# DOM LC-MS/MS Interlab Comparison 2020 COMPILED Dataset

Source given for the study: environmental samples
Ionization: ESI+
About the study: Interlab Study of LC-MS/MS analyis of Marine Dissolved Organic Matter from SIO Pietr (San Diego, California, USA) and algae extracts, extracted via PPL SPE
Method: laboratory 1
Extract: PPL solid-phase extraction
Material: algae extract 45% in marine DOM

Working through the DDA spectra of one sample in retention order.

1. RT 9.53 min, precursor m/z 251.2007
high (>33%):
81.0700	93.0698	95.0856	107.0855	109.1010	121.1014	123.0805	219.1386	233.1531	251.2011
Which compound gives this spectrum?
Fragments: 123.0805 C8H11O+, 109.1010 C8H13+, 107.0855 C8H11+, 95.0856 C7H11+, 93.0698 C7H9+, 81.0700 C6H9+. Composition C16H27O2+; not identified further. Estimated probability 1.00.

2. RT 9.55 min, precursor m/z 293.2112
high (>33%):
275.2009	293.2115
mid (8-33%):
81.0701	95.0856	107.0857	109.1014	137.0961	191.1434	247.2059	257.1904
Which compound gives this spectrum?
Fragment formulas: 275.2009 C18H27O2+, 191.1434 C13H19O+, 137.0961 C9H13O+, 109.1014 C8H13+, 95.0856 C7H11+, 81.0701 C6H9+. Composition C18H29O3+; not identified further. Estimated probability 0.99.

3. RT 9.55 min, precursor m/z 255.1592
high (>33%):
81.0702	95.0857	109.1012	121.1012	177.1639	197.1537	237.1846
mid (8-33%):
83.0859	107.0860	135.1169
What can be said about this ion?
Peaks explained: 197.1537 C12H21O2+, 177.1639 C13H21+. Composition C14H23O4+; not identified further. Estimated probability 0.98.

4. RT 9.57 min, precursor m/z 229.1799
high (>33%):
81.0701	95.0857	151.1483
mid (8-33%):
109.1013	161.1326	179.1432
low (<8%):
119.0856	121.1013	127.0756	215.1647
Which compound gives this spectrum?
Fragment formulas: 179.1432 C12H19O+, 161.1326 C12H17+, 151.1483 C11H19+, 109.1013 C8H13+, 95.0857 C7H11+, 81.0701 C6H9+. Likely formula C13H24O3 ([M+H]+, ion C13H25O3+). Estimated probability 0.95.

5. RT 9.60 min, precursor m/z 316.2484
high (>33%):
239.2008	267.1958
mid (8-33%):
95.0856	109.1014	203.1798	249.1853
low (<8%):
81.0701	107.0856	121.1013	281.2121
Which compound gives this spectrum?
Peaks explained: 267.1958 C16H27O3+, 249.1853 C16H25O2+, 239.2008 C15H27O2+, 203.1798 C15H23+, 109.1014 C8H13+, 95.0856 C7H11+. Composition C17H34NO4+; not identified further. Estimated probability 1.00.
